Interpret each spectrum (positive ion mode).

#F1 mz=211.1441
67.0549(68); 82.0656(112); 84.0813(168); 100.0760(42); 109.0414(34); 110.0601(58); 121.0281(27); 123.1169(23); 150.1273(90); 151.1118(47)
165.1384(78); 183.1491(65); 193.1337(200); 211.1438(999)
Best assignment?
Composition C11H19N2O2+; not identified further. RT 101 s.
Assigned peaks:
- 211.1438 precursor
- 193.1337 C11H17N2O+ (loss of H2O)
- 183.1491 C10H19N2O+ (loss of CO)
- 165.1384 C10H17N2+ (loss of CH2O2)
- 151.1118 C10H15O+ (loss of CH4N2O)
- 150.1273 C10H16N+ (loss of CH3NO2)
- 123.1169 C9H15+ (loss of C2H4N2O2)
- 110.0601 C6H8NO+
- 100.0760 C5H10NO+
- 84.0813 C5H10N+
- 82.0656 C5H8N+
- 67.0549 C5H7+

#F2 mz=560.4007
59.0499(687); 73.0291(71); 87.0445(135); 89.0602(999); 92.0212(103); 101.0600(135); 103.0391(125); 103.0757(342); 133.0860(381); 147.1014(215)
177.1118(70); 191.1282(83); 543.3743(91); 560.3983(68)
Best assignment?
Ion C26H58NO11+, likely [M+NH4]+ of C26H54O11; structure open. RT 103 s.
Assigned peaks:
- 560.3983 precursor
- 543.3743 C26H55O11+ (loss of NH3)
- 191.1282 C9H19O4+
- 177.1118 C8H17O4+
- 147.1014 C7H15O3+
- 133.0860 C6H13O3+
- 103.0757 C5H11O2+
- 103.0391 C4H7O3+
- 101.0600 C5H9O2+
- 89.0602 C4H9O2+
- 87.0445 C4H7O2+
- 73.0291 C3H5O2+
- 59.0499 C3H7O+

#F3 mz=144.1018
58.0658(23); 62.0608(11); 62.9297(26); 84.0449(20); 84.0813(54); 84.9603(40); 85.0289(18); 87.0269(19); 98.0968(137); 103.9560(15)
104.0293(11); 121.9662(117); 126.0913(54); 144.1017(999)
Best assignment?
Composition C7H14NO2+; not identified further. RT 105 s.
Assigned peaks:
- 144.1017 precursor
- 126.0913 C7H12NO+ (loss of H2O)
- 98.0968 C6H12N+ (loss of CH2O2)
- 85.0289 C4H5O2+ (loss of C3H9N)
- 84.0813 C5H10N+ (loss of C2H4O2)
- 84.0449 C4H6NO+ (loss of C3H8O)
- 62.0608 C2H8NO+ (loss of C5H6O)
- 58.0658 C3H8N+ (loss of C4H6O2)

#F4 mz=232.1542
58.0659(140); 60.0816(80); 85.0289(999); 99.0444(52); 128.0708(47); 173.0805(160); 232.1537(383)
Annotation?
C11H22NO4, seen as [M]+: CAR 4:0. The spectrum gives chain length, not branching or attachment site. Belongs to acylcarnitine. RT 107 s.
Assigned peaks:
- 232.1537 precursor
- 173.0805 C8H13O4+ (loss of C3H9N)
- 85.0289 C4H5O2+
- 60.0816 C3H10N+

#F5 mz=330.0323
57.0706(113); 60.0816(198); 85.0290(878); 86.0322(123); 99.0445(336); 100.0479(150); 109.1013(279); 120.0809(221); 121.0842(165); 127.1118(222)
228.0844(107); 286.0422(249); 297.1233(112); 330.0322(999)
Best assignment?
[M+Na]+ of C15H14ClNO2S: Clopidogrel carboxylic acid, O=C(O)C(c1ccccc1Cl)N1CCc2sccc2C1. Likely class: Carboxylic acids and derivatives. Another ion of the same compound would help confirm this. RT 111 s.
Assigned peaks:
- 330.0322 precursor
- 228.0844 C14H14NS+
- 120.0809 C8H10N+
- 99.0445 C5H7O2+
- 85.0290 C4H5O2+
- 60.0816 C3H10N+
- 57.0706 C4H9+

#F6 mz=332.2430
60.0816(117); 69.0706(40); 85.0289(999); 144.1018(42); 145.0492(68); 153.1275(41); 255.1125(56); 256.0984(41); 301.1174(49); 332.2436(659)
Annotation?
Level 3: CAR 10:0;O | C17H33NO5 | [M+H]+. RT 113 s.
Assigned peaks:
- 332.2436 precursor
- 153.1275 C10H17O+
- 145.0492 C6H9O4+
- 144.1018 C7H14NO2+
- 85.0289 C4H5O2+
- 69.0706 C5H9+
- 60.0816 C3H10N+

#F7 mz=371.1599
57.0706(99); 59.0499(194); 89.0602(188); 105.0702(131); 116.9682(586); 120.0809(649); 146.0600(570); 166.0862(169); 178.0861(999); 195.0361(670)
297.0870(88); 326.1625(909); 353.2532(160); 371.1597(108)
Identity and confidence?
Ion C20H23N2O5+, likely [M+H]+ of C20H22N2O5; structure open. Likely class: Carboxylic acids and derivatives. RT 115 s.
Assigned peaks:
- 371.1597 precursor
- 326.1625 C19H22N2O3+•
- 297.0870 C16H13N2O4+ (loss of C4H10O)
- 178.0861 C10H12NO2+
- 166.0862 C9H12NO2+
- 146.0600 C9H8NO+
- 120.0809 C8H10N+
- 105.0702 C8H9+
- 59.0499 C3H7O+
- 57.0706 C4H9+
Structure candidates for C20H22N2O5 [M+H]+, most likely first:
- 0.49 COC(=O)NC(Cc1ccccc1)C(=O)NC(Cc1ccccc1)C(=O)O
- 0.51 something else

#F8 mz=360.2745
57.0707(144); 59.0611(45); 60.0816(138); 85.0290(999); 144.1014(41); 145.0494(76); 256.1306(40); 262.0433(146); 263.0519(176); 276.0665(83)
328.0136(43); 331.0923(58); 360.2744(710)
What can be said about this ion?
[M+H]+ of CAR 12:0;O, C19H37NO5 (rule-based lipid annotation). Only the carbons, unsaturation and extra oxygens of the chain are known. RT 120 s.
Assigned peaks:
- 360.2744 precursor
- 145.0494 C6H9O4+
- 144.1014 C7H14NO2+
- 85.0290 C4H5O2+
- 60.0816 C3H10N+
- 57.0707 C4H9+

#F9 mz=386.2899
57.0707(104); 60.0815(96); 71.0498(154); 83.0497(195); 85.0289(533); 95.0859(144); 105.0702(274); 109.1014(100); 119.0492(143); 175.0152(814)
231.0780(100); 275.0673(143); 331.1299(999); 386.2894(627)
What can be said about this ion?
CAR 14:1;O, C21H39NO5, [M+H]+; acylcarnitine by its class-specific fragments. The places of the oxygens and of any double bond are not determined. RT 128 s.
Assigned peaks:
- 386.2894 precursor
- 119.0492 C8H7O+
- 109.1014 C8H13+
- 105.0702 C8H9+
- 95.0859 C7H11+
- 85.0289 C4H5O2+
- 83.0497 C5H7O+
- 71.0498 C4H7O+
- 60.0815 C3H10N+
- 57.0707 C4H9+

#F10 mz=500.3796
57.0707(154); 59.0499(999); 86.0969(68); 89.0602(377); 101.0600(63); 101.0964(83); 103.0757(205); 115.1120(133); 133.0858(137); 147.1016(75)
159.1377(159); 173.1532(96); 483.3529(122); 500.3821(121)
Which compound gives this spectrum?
Ion C24H54NO9+, likely [M+NH4]+ of C24H50O9; structure open. Likely class: Organooxygen compounds. RT 133 s.
Assigned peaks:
- 500.3821 precursor
- 483.3529 C24H51O9+ (loss of NH3)
- 173.1532 C10H21O2+
- 159.1377 C9H19O2+
- 147.1016 C7H15O3+
- 133.0858 C6H13O3+
- 115.1120 C7H15O+
- 103.0757 C5H11O2+
- 101.0964 C6H13O+
- 101.0600 C5H9O2+
- 89.0602 C4H9O2+
- 59.0499 C3H7O+
- 57.0707 C4H9+

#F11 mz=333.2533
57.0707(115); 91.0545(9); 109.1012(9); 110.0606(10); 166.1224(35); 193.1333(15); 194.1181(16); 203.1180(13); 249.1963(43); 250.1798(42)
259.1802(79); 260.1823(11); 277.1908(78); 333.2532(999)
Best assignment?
Ion C20H33N2O2+, likely [M+H]+ of C20H32N2O2; structure open. RT 148 s.
Assigned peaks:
- 333.2532 precursor
- 249.1963 C15H25N2O+ (loss of C5H8O)
- 203.1180 C12H15N2O+
- 194.1181 C11H16NO2+
- 193.1333 C11H17N2O+
- 166.1224 C10H16NO+
- 110.0606 C6H8NO+
- 109.1012 C8H13+
- 91.0545 C7H7+
- 57.0707 C4H9+
Structure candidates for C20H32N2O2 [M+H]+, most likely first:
- 0.20 CC(C)(C)C(=O)Nc1cc(NC(=O)C(C)(C)C)cc(C(C)(C)C)c1 (in silico)
- 0.80 something else

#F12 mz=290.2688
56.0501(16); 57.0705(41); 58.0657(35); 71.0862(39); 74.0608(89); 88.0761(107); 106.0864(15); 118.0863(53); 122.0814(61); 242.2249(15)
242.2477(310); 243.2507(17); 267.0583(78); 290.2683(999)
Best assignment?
Composition C16H36NO3+; not identified further. RT 149 s.
Assigned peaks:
- 290.2683 precursor
- 242.2477 C15H32NO+ (loss of CH4O2)
- 122.0814 C4H12NO3+
- 118.0863 C5H12NO2+
- 106.0864 C4H12NO2+
- 88.0761 C4H10NO+
- 74.0608 C3H8NO+
- 71.0862 C5H11+
- 58.0657 C3H8N+
- 57.0705 C4H9+
- 56.0501 C3H6N+
Structure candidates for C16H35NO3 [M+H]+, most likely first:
- 0.52 N,N-bis(2-hydroxyethyl)dodecan-1-amine oxide, CCCCCCCCCCCC[N+]([O-])(CCO)CCO
- 0.48 something else

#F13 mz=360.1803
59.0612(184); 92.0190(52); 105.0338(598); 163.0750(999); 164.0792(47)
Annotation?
Composition C20H26NO5+; not identified further. Another ion of the same compound would help confirm this. RT 159 s.
Assigned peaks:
- 163.0750 C10H11O2+
- 105.0338 C7H5O+

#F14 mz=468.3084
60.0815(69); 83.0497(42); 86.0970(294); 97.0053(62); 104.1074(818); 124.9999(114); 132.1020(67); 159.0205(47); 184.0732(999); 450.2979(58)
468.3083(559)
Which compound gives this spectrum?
Composition C22H47NO7P+; not identified further. Likely class: Glycerophospholipids. RT 181 s.
Assigned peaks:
- 468.3083 precursor
- 450.2979 C22H45NO6P+ (loss of H2O)
- 184.0732 C5H15NO4P+
- 159.0205 C6H8O3P+
- 132.1020 C6H14NO2+
- 124.9999 C2H6O4P+
- 104.1074 C5H14NO+
- 97.0053 CH6O3P+
- 86.0970 C5H12N+
- 83.0497 C5H7O+
- 60.0815 C3H10N+

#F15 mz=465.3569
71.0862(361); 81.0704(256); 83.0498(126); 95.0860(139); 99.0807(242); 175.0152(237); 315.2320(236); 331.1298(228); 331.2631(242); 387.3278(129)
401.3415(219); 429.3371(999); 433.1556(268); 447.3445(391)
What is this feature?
Composition C28H49O5+; not identified further. RT 188 s.
Assigned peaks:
- 429.3371 C28H45O3+ (loss of 2 H2O)
- 401.3415 C27H45O2+ (loss of CH2O2 + H2O)
- 387.3278 C26H43O2+ (loss of C2H6O3)
- 331.2631 C22H35O2+
- 99.0807 C6H11O+
- 95.0860 C7H11+
- 83.0498 C5H7O+
- 81.0704 C6H9+
- 71.0862 C5H11+

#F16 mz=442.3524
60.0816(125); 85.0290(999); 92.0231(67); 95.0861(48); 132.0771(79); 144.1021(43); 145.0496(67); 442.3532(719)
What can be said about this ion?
Level 3: CAR 18:1;O | C25H47NO5 | [M+H]+. RT 194 s.
Assigned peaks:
- 442.3532 precursor
- 145.0496 C6H9O4+
- 144.1021 C7H14NO2+
- 95.0861 C7H11+
- 85.0290 C4H5O2+
- 60.0816 C3H10N+

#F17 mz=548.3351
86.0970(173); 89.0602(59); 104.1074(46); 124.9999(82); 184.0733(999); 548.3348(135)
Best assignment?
Composition C27H51NO8P+; not identified further. RT 196 s.
Assigned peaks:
- 548.3348 precursor
- 184.0733 C5H15NO4P+
- 124.9999 C2H6O4P+
- 104.1074 C5H14NO+
- 86.0970 C5H12N+

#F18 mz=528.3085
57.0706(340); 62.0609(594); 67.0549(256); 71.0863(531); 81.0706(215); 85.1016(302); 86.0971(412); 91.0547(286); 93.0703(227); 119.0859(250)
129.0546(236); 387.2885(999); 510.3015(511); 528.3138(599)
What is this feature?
The ion is best explained as C27H47NO7P+. RT 207 s.
Assigned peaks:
- 528.3138 precursor
- 129.0546 C6H9O3+
- 119.0859 C9H11+
- 93.0703 C7H9+
- 91.0547 C7H7+
- 86.0971 C5H12N+
- 85.1016 C6H13+
- 81.0706 C6H9+
- 71.0863 C5H11+
- 67.0549 C5H7+
- 62.0609 C2H8NO+
- 57.0706 C4H9+

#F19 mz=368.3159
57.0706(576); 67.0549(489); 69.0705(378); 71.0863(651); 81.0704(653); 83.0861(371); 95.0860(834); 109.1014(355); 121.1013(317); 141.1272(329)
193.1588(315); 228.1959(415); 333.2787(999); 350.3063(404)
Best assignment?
Composition C22H42NO3+; not identified further. May be an in-source fragment. RT 210 s.
Assigned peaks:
- 350.3063 C22H40NO2+ (loss of H2O)
- 333.2787 C22H37O2+ (loss of H2O + NH3)
- 228.1959 C13H26NO2+
- 193.1588 C13H21O+
- 141.1272 C9H17O+
- 121.1013 C9H13+
- 109.1014 C8H13+
- 95.0860 C7H11+
- 83.0861 C6H11+
- 81.0704 C6H9+
- 71.0863 C5H11+
- 69.0705 C5H9+
- 67.0549 C5H7+
- 57.0706 C4H9+

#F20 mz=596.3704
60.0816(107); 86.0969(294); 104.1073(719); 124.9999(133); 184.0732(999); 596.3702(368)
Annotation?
Fragments are those of a lysophosphatidylcholine. Mass fits LPC 24:6, C32H54NO7P, as [M+H]+. The chain is known only by its carbons and double bonds. RT 218 s.
Assigned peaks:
- 596.3702 precursor
- 184.0732 C5H15NO4P+
- 124.9999 C2H6O4P+
- 104.1073 C5H14NO+
- 86.0969 C5H12N+
- 60.0816 C3H10N+

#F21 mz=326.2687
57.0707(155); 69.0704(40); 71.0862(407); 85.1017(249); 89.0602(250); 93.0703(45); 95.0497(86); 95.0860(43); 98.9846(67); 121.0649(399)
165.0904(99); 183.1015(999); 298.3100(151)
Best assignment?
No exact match. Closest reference: MG 18:3 ([M+NH4]+ 370.2952), shifted by -44.0262 (-C2H4O). So [M+NH4]+ of C19H32O3. The formula is firmer than the structure. RT 227 s.
Assigned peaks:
- 183.1015 C10H15O3+
- 121.0649 C8H9O+
- 95.0497 C6H7O+
- 93.0703 C7H9+
- 85.1017 C6H13+
- 71.0862 C5H11+
- 57.0707 C4H9+

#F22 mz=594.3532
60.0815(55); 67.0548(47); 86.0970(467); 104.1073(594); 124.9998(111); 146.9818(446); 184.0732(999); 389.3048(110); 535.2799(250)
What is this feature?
Composition C30H54NNaO7P+; not identified further. Likely class: Glycerophospholipids. RT 227 s.
Assigned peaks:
- 535.2799 C27H45NaO7P+ (loss of C3H9N)
- 389.3048 C23H42NaO3+
- 146.9818 C2H5NaO4P+
- 104.1073 C5H14NO+
- 86.0970 C5H12N+
- 67.0548 C5H7+
- 60.0815 C3H10N+

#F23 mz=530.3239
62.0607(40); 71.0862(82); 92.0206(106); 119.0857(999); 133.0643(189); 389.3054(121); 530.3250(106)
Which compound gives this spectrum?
Composition C27H49NO7P+; not identified further. Likely class: Glycerophospholipids. RT 249 s.
Assigned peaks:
- 530.3250 precursor
- 389.3054 C25H41O3+
- 133.0643 C9H9O+
- 119.0857 C9H11+
- 71.0862 C5H11+
- 62.0607 C2H8NO+

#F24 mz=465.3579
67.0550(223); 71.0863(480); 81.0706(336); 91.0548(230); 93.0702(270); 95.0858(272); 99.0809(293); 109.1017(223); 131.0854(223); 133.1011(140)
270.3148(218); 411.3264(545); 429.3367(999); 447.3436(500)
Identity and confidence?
Composition C28H49O5+; not identified further. RT 254 s.
Assigned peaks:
- 429.3367 C28H45O3+ (loss of 2 H2O)
- 411.3264 C28H43O2+ (loss of 3 H2O)
- 133.1011 C10H13+
- 131.0854 C10H11+
- 109.1017 C8H13+
- 99.0809 C6H11O+
- 95.0858 C7H11+
- 93.0702 C7H9+
- 91.0548 C7H7+
- 81.0706 C6H9+
- 71.0863 C5H11+
- 67.0550 C5H7+

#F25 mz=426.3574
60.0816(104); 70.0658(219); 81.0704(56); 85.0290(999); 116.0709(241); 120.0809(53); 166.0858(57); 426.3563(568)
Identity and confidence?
[M+H]+ of C25H47NO4. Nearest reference: CAR 18:1; the fit is partial. The chain is known only by its carbons and double bonds. (acylcarnitine). RT 255 s.
Assigned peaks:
- 426.3563 precursor
- 85.0290 C4H5O2+
- 81.0704 C6H9+
- 60.0816 C3H10N+

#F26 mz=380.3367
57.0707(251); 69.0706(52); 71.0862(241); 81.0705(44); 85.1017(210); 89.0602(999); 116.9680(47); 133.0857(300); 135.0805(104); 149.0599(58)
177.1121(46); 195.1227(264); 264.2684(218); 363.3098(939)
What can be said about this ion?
Composition C20H46NO5+; not identified further. Likely class: Organooxygen compounds. RT 255 s.
Assigned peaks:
- 264.2684 C18H34N+
- 195.1227 C8H19O5+
- 135.0805 C9H11O+
- 85.1017 C6H13+
- 81.0705 C6H9+
- 71.0862 C5H11+
- 69.0706 C5H9+
- 57.0707 C4H9+

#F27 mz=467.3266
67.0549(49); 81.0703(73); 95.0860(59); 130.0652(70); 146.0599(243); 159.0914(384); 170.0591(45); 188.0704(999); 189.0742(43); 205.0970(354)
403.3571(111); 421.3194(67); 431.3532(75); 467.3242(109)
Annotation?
Ion C29H43N2O3+, likely [M+H]+ of C29H42N2O3; structure open. Likely class: Carboxylic acids and derivatives. RT 266 s.
Assigned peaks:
- 467.3242 precursor
- 205.0970 C11H13N2O2+
- 188.0704 C11H10NO2+
- 159.0914 C10H11N2+
- 146.0599 C9H8NO+
- 130.0652 C9H8N+
- 95.0860 C7H11+
- 81.0703 C6H9+
- 67.0549 C5H7+

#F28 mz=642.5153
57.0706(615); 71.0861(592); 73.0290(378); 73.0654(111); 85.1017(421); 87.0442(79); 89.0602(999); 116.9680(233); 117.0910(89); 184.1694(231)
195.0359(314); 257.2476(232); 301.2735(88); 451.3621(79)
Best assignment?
Composition C33H72NO10+; not identified further. Likely class: Organooxygen compounds. RT 275 s.
Assigned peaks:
- 257.2476 C16H33O2+
- 184.1694 C11H22NO+
- 117.0910 C6H13O2+
- 89.0602 C4H9O2+
- 87.0442 C4H7O2+
- 85.1017 C6H13+
- 73.0654 C4H9O+
- 73.0290 C3H5O2+
- 71.0861 C5H11+
- 57.0706 C4H9+

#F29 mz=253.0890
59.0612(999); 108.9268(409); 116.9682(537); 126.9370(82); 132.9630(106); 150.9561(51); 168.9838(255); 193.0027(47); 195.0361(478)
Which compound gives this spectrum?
Unknown. RT 318 s.

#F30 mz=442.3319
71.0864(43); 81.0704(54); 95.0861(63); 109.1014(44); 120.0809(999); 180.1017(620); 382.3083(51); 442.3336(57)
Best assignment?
Ion C28H44NO3+, likely [M+H]+ of C28H43NO3; structure open. Likely class: Carboxylic acids and derivatives. RT 337 s.
Assigned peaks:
- 442.3336 precursor
- 180.1017 C10H14NO2+
- 120.0809 C8H10N+
- 109.1014 C8H13+
- 95.0861 C7H11+
- 81.0704 C6H9+
- 71.0864 C5H11+
Structure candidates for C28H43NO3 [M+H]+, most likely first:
- 0.12 CCCCCCCCCCCCCC=CC=CC(=O)NC(Cc1ccccc1)C(=O)OC (in silico)
- 0.88 something else

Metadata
Organism: Homo sapiens
MS platform: Q-Exactive MS
Study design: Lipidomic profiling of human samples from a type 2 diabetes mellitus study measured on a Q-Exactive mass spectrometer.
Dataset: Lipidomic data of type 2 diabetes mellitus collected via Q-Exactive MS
Tags: metabolomics
